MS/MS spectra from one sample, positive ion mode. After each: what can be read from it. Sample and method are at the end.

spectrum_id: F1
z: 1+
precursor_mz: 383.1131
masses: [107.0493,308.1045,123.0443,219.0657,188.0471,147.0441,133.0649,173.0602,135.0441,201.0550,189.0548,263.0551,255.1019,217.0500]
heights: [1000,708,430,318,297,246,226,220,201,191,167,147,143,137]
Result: Tentative composition C21H19O7+. tR 4.4 min.
Assigned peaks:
  308.1045 C19H16O4+•
  263.0551 C13H11O6+ (C8H8O lost)
  255.1019 C16H15O3+ (C5H4O4 lost)
  219.0657 C12H11O4+ (C9H8O3 lost)
  217.0500 C12H9O4+ (C9H10O3 lost)
  201.0550 C12H9O3+ (C9H10O4 lost)
  189.0548 C11H9O3+ (C10H10O4 lost)
  188.0471 C11H8O3+•
  173.0602 C11H9O2+
  147.0441 C9H7O2+
  135.0441 C8H7O2+
  133.0649 C9H9O+
  123.0443 C7H7O2+
  107.0493 C7H7O+

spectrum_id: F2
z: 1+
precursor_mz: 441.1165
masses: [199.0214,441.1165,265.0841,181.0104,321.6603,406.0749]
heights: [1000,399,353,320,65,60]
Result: C21H22NaO9+; most likely C21H22O9 as [M+Na]+. No structure assigned. tR 4.5 min.
Assigned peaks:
  441.1165 C21H22NaO9+ (precursor)
  265.0841 C15H14NaO3+ (C6H8O6 lost)
  199.0214 C6H8NaO6+
  181.0104 C6H6NaO5+
Candidates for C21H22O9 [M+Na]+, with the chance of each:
  Equol 4'-O-glucuronide, O=C(O)C1OC(Oc2ccc(C3COc4cc(O)ccc4C3)cc2)C(O)C(O)C1O, p=0.12
  Equol 7-O-glucuronide, O=C(O)C1OC(Oc2ccc3c(c2)OCC(c2ccc(O)cc2)C3)C(O)C(O)C1O, p=0.10
  none of these, p=0.78

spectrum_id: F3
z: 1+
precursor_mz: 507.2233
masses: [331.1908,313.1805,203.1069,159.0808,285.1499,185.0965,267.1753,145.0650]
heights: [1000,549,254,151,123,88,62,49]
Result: Ion formula C26H35O10+; adduct and structure open. tR 5.6 min.
Assigned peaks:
  331.1908 C20H27O4+ (C6H8O6 lost)
  313.1805 C20H25O3+ (C6H10O7 lost)
  267.1753 C19H23O+
  203.1069 C13H15O2+
  185.0965 C13H13O+
  159.0808 C11H11O+
  145.0650 C10H9O+

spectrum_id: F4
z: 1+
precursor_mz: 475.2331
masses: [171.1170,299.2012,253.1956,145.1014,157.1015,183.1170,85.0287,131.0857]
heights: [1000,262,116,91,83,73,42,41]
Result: C26H35O8+; most likely C26H34O8 as [M+H]+. No structure assigned. tR 6.2 min.
Assigned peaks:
  299.2012 C20H27O2+ (C6H8O6 lost)
  253.1956 C19H25+
  183.1170 C14H15+
  171.1170 C13H15+
  157.1015 C12H13+
  145.1014 C11H13+
  131.0857 C10H11+
  85.0287 C4H5O2+

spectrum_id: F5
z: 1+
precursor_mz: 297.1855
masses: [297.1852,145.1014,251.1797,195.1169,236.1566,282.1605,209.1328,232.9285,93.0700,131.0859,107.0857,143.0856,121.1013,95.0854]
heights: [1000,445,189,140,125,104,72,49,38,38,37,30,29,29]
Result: Ion formula C20H25O2+; adduct and structure open. Likely class: Prenol lipids. tR 6.4 min.
Assigned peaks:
  297.1852 C20H25O2+ (precursor)
  251.1797 C19H23+ (CH2O2 lost)
  236.1566 C18H20+•
  209.1328 C16H17+ (C4H8O2 lost)
  195.1169 C15H15+ (C5H10O2 lost)
  145.1014 C11H13+ (C9H12O2 lost)
  143.0856 C11H11+ (C9H14O2 lost)
  131.0859 C10H11+ (C10H14O2 lost)
  121.1013 C9H13+ (C11H12O2 lost)
  107.0857 C8H11+ (C12H14O2 lost)
  95.0854 C7H11+
  93.0700 C7H9+

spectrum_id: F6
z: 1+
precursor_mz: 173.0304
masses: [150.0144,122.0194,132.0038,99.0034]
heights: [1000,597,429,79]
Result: Unassigned. tR 6.5 min.

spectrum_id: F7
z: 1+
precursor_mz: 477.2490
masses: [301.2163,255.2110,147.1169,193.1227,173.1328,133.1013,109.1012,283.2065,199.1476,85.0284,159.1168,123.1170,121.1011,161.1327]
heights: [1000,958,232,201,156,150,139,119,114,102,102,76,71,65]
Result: Ion formula C26H37O8+; adduct and structure open. tR 6.6 min.
Assigned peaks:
  301.2163 C20H29O2+ (C6H8O6 lost)
  283.2065 C20H27O+ (C6H10O7 lost)
  255.2110 C19H27+
  199.1476 C15H19+
  193.1227 C12H17O2+
  173.1328 C13H17+
  161.1327 C12H17+
  159.1168 C12H15+
  147.1169 C11H15+
  133.1013 C10H13+
  123.1170 C9H15+
  121.1011 C9H13+
  109.1012 C8H13+
  85.0284 C4H5O2+

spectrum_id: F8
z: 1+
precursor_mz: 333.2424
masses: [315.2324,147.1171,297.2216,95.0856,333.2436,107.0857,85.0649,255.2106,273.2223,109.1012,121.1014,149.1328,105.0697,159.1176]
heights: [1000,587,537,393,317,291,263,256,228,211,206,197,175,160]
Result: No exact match. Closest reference: Deoxycholic acid, CC(CCC(=O)O)C1CCC2C3CCC4CC(O)CCC4(C)C3CC(O)C12C ([M+H-H2O]+ 375.2894), shifted by -42.0470 (-C3H6). (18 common, 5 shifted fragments) That gives C21H33O3+. The scaffold is a hypothesis. tR 7.1 min.
Assigned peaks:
  333.2436 C21H33O3+ (precursor)
  315.2324 C21H31O2+ (H2O lost)
  297.2216 C21H29O+ (2 H2O lost)
  159.1176 C12H15+ (C9H18O3 lost)
  149.1328 C11H17+ (C10H16O3 lost)
  147.1171 C11H15+ (C10H18O3 lost)
  121.1014 C9H13+
  109.1012 C8H13+
  107.0857 C8H11+
  105.0697 C8H9+
  95.0856 C7H11+
  85.0649 C5H9O+

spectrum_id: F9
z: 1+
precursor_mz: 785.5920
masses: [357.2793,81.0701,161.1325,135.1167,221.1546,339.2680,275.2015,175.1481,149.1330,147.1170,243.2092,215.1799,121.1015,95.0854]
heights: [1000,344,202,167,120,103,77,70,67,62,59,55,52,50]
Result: Ion formula C48H81O8+; adduct and structure open. tR 7.3 min.
Assigned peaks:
  357.2793 C24H37O2+
  339.2680 C24H35O+
  275.2015 C18H27O2+
  221.1546 C14H21O2+
  215.1799 C16H23+
  175.1481 C13H19+
  161.1325 C12H17+
  149.1330 C11H17+
  147.1170 C11H15+
  135.1167 C10H15+
  121.1015 C9H13+
  95.0854 C7H11+
  81.0701 C6H9+
Candidates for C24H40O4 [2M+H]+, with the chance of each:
  Hyodeoxycholic acid, CC(CCC(=O)O)C1CCC2C3CC(O)C4CC(O)CCC4(C)C3CCC12C, p=0.30
  ChenoDeoxyCholic acid, CC(CCC(=O)O)C1CCC2C3C(O)CC4CC(O)CCC4(C)C3CCC12C, p=0.12
  CC(CCC(=O)O)C1CCC2C3CCC4CC(O)CCC4(C)C3C(O)CC12C, p=0.04
  none of these, p=0.54

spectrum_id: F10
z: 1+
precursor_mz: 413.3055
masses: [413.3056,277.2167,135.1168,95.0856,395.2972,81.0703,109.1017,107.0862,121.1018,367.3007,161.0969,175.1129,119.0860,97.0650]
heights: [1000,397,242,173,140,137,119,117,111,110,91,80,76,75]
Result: Ion formula C27H41O3+; adduct and structure open. tR 9.8 min.
Assigned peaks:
  413.3056 C27H41O3+ (precursor)
  367.3007 C26H39O+ (CH2O2 lost)
  277.2167 C18H29O2+ (C9H12O lost)
  175.1129 C12H15O+
  161.0969 C11H13O+
  135.1168 C10H15+
  121.1018 C9H13+
  119.0860 C9H11+
  109.1017 C8H13+
  107.0862 C8H11+
  97.0650 C6H9O+
  95.0856 C7H11+
  81.0703 C6H9+

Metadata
Sample origin: Mus musculus
Instrument: Q Exactive
Preparation in this study: Microflow LC on a Q Exactive.
Study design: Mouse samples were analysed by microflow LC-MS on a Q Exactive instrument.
This injection: method: microflow LC, Q Exactive
Dataset: 07192021 samples QE data
Accession: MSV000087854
